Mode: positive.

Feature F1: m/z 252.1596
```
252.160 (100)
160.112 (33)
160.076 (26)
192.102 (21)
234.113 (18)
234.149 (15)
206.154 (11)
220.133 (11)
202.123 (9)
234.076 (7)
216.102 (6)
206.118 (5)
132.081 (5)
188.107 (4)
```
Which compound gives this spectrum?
Ion C14H22NO3+, likely [M+H]+ of C14H21NO3; structure open. RT 158 s.
Fragment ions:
  252.160 = C14H22NO3+ precursor
  234.149 = C14H20NO2+
  220.133 = C13H18NO2+
  206.154 = C13H20NO+
  206.118 = C12H16NO2+
  202.123 = C13H16NO+
  192.102 = C11H14NO2+
  188.107 = C12H14NO+
  160.112 = C11H14N+
  132.081 = C9H10N+

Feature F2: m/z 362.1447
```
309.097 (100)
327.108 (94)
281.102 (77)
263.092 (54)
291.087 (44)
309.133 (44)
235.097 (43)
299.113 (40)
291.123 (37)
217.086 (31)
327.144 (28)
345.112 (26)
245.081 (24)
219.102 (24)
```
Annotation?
Ion C15H24NO9+, likely [M+NH4]+ of C15H20O9; structure open. RT 165 s.
Fragment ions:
  327.108 = C15H19O8+
  309.097 = C15H17O7+
  299.113 = C14H19O7+
  291.087 = C15H15O6+
  281.102 = C14H17O6+
  263.092 = C14H15O5+
  245.081 = C14H13O4+
  235.097 = C13H15O4+
  219.102 = C13H15O3+
  217.086 = C13H13O3+

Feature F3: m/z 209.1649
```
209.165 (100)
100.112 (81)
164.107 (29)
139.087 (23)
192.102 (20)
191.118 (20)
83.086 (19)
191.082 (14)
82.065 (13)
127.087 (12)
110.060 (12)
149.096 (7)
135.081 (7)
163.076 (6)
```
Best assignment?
Ion formula C12H21N2O+; adduct and structure open. RT 168 s.
Fragment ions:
  209.165 = C12H21N2O+ precursor
  164.107 = C10H14NO+
  149.096 = C10H13O+
  139.087 = C7H11N2O+
  135.081 = C9H11O+
  127.087 = C6H11N2O+
  110.060 = C6H8NO+
  100.112 = C6H14N+
  83.086 = C6H11+
  82.065 = C5H8N+

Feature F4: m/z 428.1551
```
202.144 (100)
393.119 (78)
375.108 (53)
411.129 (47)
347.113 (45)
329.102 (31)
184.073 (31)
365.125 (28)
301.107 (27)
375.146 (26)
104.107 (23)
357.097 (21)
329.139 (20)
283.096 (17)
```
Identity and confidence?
Precursor ion composition C19H26NO10+; no structure assigned. RT 170 s.
Fragment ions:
  411.129 = C19H23O10+
  393.119 = C19H21O9+
  375.108 = C19H19O8+
  357.097 = C19H17O7+
  347.113 = C18H19O7+
  329.102 = C18H17O6+
  301.107 = C17H17O5+
  283.096 = C17H15O4+
  202.144 = C10H20NO3+
  184.073 = C9H12O4+•

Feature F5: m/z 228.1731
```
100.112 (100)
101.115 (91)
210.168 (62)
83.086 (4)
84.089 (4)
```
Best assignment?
Unknown. RT 171 s.

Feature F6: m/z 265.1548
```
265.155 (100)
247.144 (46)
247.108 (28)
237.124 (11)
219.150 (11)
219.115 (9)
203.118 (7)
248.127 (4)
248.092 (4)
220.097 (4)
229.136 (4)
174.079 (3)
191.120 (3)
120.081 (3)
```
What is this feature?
Ion formula C14H21N2O3+; adduct and structure open. RT 172 s.
Fragment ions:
  265.155 = C14H21N2O3+ precursor
  248.127 = C14H18NO3+
  247.144 = C14H19N2O2+
  237.124 = C12H17N2O3+
  220.097 = C12H14NO3+
  219.150 = C13H19N2O+
  203.118 = C12H15N2O+
  120.081 = C8H10N+

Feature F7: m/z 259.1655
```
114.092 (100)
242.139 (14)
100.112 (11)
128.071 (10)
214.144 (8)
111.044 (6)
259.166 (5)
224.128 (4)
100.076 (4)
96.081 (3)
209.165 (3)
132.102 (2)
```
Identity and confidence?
Ion C12H23N2O4+, likely [M+H]+ of C12H22N2O4; structure open. Class: Fatty Acyls. RT 177 s.
Ranked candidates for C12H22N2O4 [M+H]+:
  NC(=O)CCCCC(=O)NCCCCCC(=O)O (in silico), p=0.11
  none of these, p=0.89
Fragment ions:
  259.166 = C12H23N2O4+ precursor
  242.139 = C12H20NO4+
  224.128 = C12H18NO3+
  214.144 = C11H20NO3+
  128.071 = C6H10NO2+
  114.092 = C6H12NO+
  111.044 = C6H7O2+
  100.112 = C6H14N+

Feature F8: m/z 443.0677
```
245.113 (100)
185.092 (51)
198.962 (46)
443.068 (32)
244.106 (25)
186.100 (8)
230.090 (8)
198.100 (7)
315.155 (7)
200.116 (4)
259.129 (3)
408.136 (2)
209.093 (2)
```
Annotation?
Not annotated. RT 181 s.

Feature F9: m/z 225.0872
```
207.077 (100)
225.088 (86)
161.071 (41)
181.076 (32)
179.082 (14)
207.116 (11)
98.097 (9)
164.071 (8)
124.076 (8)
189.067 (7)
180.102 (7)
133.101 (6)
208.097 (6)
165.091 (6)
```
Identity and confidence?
Ion C10H13N2O4+, likely [M+H]+ of C10H12N2O4; structure open. RT 182 s.
Fragment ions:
  225.088 = C10H13N2O4+ precursor
  207.077 = C10H11N2O3+
  189.067 = C10H9N2O2+
  179.082 = C9H11N2O2+
  164.071 = C9H10NO2+
  161.071 = C9H9N2O+
  124.076 = C7H10NO+

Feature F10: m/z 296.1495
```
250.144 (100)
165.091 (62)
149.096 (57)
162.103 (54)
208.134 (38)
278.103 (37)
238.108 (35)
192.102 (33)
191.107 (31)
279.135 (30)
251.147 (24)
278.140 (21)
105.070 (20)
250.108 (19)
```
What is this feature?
Not annotated. RT 188 s.

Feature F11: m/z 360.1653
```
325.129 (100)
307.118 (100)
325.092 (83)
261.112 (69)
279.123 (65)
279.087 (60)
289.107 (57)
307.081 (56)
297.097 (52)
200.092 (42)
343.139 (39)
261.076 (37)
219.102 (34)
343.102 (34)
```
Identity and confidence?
Ion formula C16H26NO8+; adduct and structure open. RT 189 s.
Fragment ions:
  343.139 = C16H23O8+
  325.129 = C16H21O7+
  307.118 = C16H19O6+
  297.097 = C14H17O7+
  289.107 = C16H17O5+
  279.123 = C15H19O5+
  279.087 = C14H15O6+
  261.112 = C15H17O4+
  261.076 = C14H13O5+
  219.102 = C13H15O3+
  200.092 = C9H14NO4+

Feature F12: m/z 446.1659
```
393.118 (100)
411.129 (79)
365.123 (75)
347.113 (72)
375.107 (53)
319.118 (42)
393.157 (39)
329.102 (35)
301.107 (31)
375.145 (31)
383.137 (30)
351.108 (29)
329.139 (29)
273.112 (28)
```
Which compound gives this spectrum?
Ion C19H28NO11+, likely [M+NH4]+ of C19H24O11; structure open. RT 191 s.
Fragment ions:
  411.129 = C19H23O10+
  393.118 = C19H21O9+
  375.107 = C19H19O8+
  365.123 = C18H21O8+
  351.108 = C17H19O8+
  347.113 = C18H19O7+
  329.102 = C18H17O6+
  319.118 = C17H19O6+
  301.107 = C17H17O5+
  273.112 = C16H17O4+

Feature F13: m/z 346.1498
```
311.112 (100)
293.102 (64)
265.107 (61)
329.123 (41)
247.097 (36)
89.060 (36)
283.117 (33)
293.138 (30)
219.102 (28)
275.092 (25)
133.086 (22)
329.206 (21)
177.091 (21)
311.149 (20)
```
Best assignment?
Ion C15H24NO8+, likely [M+NH4]+ of C15H20O8; structure open. RT 191 s.
Fragment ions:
  329.123 = C15H21O8+
  311.112 = C15H19O7+
  293.102 = C15H17O6+
  283.117 = C14H19O6+
  275.092 = C15H15O5+
  265.107 = C14H17O5+
  247.097 = C14H15O4+
  219.102 = C13H15O3+
  177.091 = C11H13O2+
  133.086 = C6H13O3+
  89.060 = C4H9O2+

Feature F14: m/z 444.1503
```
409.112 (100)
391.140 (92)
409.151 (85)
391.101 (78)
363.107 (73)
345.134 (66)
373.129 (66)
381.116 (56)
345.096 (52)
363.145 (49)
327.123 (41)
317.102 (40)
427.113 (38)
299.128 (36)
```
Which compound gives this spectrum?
Ion C19H26NO11+, likely [M+NH4]+ of C19H22O11; structure open. RT 194 s.
Fragment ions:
  409.112 = C19H21O10+
  363.107 = C18H19O8+
  345.096 = C18H17O7+
  317.102 = C17H17O6+
  299.128 = C18H19O4+

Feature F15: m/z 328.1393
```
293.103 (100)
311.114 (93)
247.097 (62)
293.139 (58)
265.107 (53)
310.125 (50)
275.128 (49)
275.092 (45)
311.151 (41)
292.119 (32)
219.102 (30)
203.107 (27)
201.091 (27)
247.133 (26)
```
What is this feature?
Ion formula C15H22NO7+; adduct and structure open. RT 206 s.
Fragment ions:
  311.114 = C15H19O7+
  293.103 = C15H17O6+
  292.119 = C15H18NO5+
  275.092 = C15H15O5+
  265.107 = C14H17O5+
  247.097 = C14H15O4+
  219.102 = C13H15O3+
  203.107 = C13H15O2+
  201.091 = C13H13O2+

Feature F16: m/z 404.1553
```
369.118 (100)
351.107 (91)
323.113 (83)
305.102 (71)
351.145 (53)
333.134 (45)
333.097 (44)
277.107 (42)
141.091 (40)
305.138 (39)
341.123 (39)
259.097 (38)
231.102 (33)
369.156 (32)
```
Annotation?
Ion C17H26NO10+, likely [M+NH4]+ of C17H22O10; structure open. RT 208 s.
Fragment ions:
  369.118 = C17H21O9+
  351.107 = C17H19O8+
  341.123 = C16H21O8+
  333.097 = C17H17O7+
  323.113 = C16H19O7+
  305.102 = C16H17O6+
  277.107 = C15H17O5+
  259.097 = C15H15O4+
  231.102 = C14H15O3+
  141.091 = C8H13O2+

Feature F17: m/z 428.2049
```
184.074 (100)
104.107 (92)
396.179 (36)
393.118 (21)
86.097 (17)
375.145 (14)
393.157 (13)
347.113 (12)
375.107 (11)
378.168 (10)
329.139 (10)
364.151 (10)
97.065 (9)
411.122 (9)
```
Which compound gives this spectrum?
Ion formula C17H35NO9P+; adduct and structure open. Class: Glycerophospholipids. RT 211 s.
Fragment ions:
  396.179 = C16H31NO8P+
  378.168 = C16H29NO7P+
  364.151 = C15H27NO7P+
  329.139 = C15H24NO5P+•
  184.074 = C5H15NO4P+
  104.107 = C5H14NO+
  97.065 = C6H9O+
  86.097 = C5H12N+

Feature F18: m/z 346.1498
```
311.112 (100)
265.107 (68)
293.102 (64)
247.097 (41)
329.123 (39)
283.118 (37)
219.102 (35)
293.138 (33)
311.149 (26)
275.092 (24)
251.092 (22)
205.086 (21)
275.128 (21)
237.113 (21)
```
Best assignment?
Ion C15H24NO8+, likely [M+NH4]+ of C15H20O8; structure open. RT 217 s.
Fragment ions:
  329.123 = C15H21O8+
  311.112 = C15H19O7+
  293.102 = C15H17O6+
  283.118 = C14H19O6+
  275.092 = C15H15O5+
  265.107 = C14H17O5+
  251.092 = C13H15O5+
  247.097 = C14H15O4+
  237.113 = C13H17O4+
  219.102 = C13H15O3+
  205.086 = C12H13O3+

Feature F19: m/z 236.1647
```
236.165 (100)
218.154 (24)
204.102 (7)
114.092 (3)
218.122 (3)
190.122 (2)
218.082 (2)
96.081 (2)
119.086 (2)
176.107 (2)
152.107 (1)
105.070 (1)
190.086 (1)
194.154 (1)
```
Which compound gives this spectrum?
Ion formula C14H22NO2+; adduct and structure open. RT 219 s.
Fragment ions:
  236.165 = C14H22NO2+ precursor
  218.154 = C14H20NO+
  194.154 = C12H20NO+
  190.122 = C12H16NO+
  176.107 = C11H14NO+
  152.107 = C9H14NO+
  119.086 = C9H11+
  114.092 = C6H12NO+
  105.070 = C8H9+
  96.081 = C6H10N+

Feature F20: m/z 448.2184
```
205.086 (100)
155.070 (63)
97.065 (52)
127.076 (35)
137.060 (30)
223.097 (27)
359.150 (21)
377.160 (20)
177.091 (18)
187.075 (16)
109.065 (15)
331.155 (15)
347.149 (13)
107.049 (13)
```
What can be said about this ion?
Ion C20H34NO10+, likely [M+NH4]+ of C20H30O10; structure open. RT 220 s.
Fragment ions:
  377.160 = C20H25O7+
  359.150 = C20H23O6+
  347.149 = C19H23O6+
  331.155 = C19H23O5+
  223.097 = C12H15O4+
  205.086 = C12H13O3+
  187.075 = C12H11O2+
  177.091 = C11H13O2+
  155.070 = C8H11O3+
  137.060 = C8H9O2+
  127.076 = C7H11O2+
  109.065 = C7H9O+
  107.049 = C7H7O+
  97.065 = C6H9O+

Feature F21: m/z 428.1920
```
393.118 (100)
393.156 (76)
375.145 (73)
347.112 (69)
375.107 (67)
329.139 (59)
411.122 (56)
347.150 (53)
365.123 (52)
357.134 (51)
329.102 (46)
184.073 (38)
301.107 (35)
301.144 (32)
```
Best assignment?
Unknown. RT 222 s.

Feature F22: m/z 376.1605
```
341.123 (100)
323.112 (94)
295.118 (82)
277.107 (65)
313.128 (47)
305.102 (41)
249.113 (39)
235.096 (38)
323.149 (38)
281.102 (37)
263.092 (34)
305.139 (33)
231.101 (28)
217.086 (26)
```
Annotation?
Ion C16H26NO9+, likely [M+NH4]+ of C16H22O9; structure open. RT 229 s.
Fragment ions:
  341.123 = C16H21O8+
  323.112 = C16H19O7+
  313.128 = C15H21O7+
  305.102 = C16H17O6+
  295.118 = C15H19O6+
  281.102 = C14H17O6+
  277.107 = C15H17O5+
  263.092 = C14H15O5+
  249.113 = C14H17O4+
  235.096 = C13H15O4+
  231.101 = C14H15O3+
  217.086 = C13H13O3+

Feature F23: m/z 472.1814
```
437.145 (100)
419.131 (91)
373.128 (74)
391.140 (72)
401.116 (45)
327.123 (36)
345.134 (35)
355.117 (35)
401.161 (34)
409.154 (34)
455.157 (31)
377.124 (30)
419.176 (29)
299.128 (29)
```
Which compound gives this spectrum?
Ion C21H30NO11+, likely [M+NH4]+ of C21H26O11; structure open. RT 229 s.
Fragment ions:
  437.145 = C21H25O10+
  391.140 = C20H23O8+
  377.124 = C19H21O8+
  373.128 = C20H21O7+
  355.117 = C20H19O6+
  345.134 = C19H21O6+
  327.123 = C19H19O5+
  299.128 = C18H19O4+

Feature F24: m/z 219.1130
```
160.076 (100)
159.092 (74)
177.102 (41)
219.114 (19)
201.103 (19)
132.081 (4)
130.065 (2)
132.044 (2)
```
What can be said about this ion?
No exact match. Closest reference: C5:0 Serotonin, CCCCC(=O)NCCc1c[nH]c2ccc(O)cc12 ([M+H]+ 261.1598), shifted by -42.0470 (-C3H6). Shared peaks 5, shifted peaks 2. So [M+H]+ of C12H14N2O2. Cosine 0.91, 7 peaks. RT 230 s.
Fragment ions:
  219.114 = C12H15N2O2+ precursor
  201.103 = C12H13N2O+
  177.102 = C10H13N2O+
  160.076 = C10H10NO+
  159.092 = C10H11N2+
  132.081 = C9H10N+
  132.044 = C8H6NO+

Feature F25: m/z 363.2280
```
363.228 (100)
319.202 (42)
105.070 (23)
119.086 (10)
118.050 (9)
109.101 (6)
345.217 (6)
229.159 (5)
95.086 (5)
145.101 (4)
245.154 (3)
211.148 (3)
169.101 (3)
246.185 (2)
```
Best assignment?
Ion formula C20H31N2O4+; adduct and structure open. RT 237 s.
Fragment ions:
  363.228 = C20H31N2O4+ precursor
  345.217 = C20H29N2O3+
  319.202 = C18H27N2O3+
  246.185 = C16H24NO+
  245.154 = C16H21O2+
  229.159 = C16H21O+
  211.148 = C16H19+
  169.101 = C13H13+
  145.101 = C11H13+
  119.086 = C9H11+
  118.050 = C4H8NO3+
  109.101 = C8H13+
  105.070 = C8H9+
  95.086 = C7H11+

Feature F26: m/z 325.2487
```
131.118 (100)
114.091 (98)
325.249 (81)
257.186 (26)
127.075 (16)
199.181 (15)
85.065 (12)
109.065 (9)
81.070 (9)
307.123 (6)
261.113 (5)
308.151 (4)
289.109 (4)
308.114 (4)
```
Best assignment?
Ion formula C18H33N2O3+; adduct and structure open. RT 241 s.
Fragment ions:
  325.249 = C18H33N2O3+ precursor
  257.186 = C13H25N2O3+
  199.181 = C11H23N2O+
  131.118 = C6H15N2O+
  127.075 = C7H11O2+
  114.091 = C6H12NO+
  109.065 = C7H9O+
  85.065 = C5H9O+
  81.070 = C6H9+

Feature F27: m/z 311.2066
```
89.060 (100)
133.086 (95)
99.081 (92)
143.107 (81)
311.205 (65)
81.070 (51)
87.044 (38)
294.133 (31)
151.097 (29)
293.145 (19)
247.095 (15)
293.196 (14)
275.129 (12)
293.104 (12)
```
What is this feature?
Ion C14H31O7+, likely [M+H]+ of C14H30O7; structure open. RT 243 s.
Fragment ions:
  311.205 = C14H31O7+ precursor
  293.196 = C14H29O6+
  151.097 = C6H15O4+
  143.107 = C8H15O2+
  133.086 = C6H13O3+
  99.081 = C6H11O+
  89.060 = C4H9O2+
  87.044 = C4H7O2+
  81.070 = C6H9+

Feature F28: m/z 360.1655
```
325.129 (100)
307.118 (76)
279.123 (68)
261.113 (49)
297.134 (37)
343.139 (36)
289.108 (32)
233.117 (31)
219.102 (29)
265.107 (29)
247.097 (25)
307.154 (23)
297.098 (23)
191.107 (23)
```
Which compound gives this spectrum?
Ion C16H26NO8+, likely [M+NH4]+ of C16H22O8; structure open. RT 245 s.
Fragment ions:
  343.139 = C16H23O8+
  325.129 = C16H21O7+
  307.118 = C16H19O6+
  297.134 = C15H21O6+
  297.098 = C14H17O7+
  289.108 = C16H17O5+
  279.123 = C15H19O5+
  265.107 = C14H17O5+
  261.113 = C15H17O4+
  247.097 = C14H15O4+
  233.117 = C14H17O3+
  219.102 = C13H15O3+
  191.107 = C12H15O2+

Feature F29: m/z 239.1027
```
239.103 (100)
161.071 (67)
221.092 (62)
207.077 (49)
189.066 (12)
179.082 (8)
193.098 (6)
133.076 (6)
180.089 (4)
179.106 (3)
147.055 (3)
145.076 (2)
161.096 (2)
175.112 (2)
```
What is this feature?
Ion C11H15N2O4+, likely [M+H]+ of C11H14N2O4; structure open. RT 249 s.
Ranked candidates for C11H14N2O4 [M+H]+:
  3-[5-(3-methoxy-3-oxopropyl)pyrazin-2-yl]propanoic acid, COC(=O)CCc1cnc(CCC(=O)O)cn1, p=0.18
  none of these, p=0.82
Fragment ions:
  239.103 = C11H15N2O4+ precursor
  221.092 = C11H13N2O3+
  207.077 = C10H11N2O3+
  193.098 = C10H13N2O2+
  189.066 = C10H9N2O2+
  179.082 = C9H11N2O2+
  161.071 = C9H9N2O+
  147.055 = C8H7N2O+
  133.076 = C8H9N2+

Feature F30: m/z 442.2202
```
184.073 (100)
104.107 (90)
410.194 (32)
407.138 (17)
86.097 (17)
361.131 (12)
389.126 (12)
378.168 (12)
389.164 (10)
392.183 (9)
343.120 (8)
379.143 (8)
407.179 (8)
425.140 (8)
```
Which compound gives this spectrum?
Ion formula C18H37NO9P+; adduct and structure open. Class: Glycerophospholipids. RT 251 s.
Fragment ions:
  410.194 = C17H33NO8P+
  392.183 = C17H31NO7P+
  378.168 = C16H29NO7P+
  184.073 = C5H15NO4P+
  104.107 = C5H14NO+
  86.097 = C5H12N+

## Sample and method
Source given for the study: Ocean Environmental Samples
Instrument: Q Exactive
Setting: ocean, CCE P2107 cruise
Method: Q Exactive
Dataset: 220420 CCEP2107JA EnvMetabOrbi
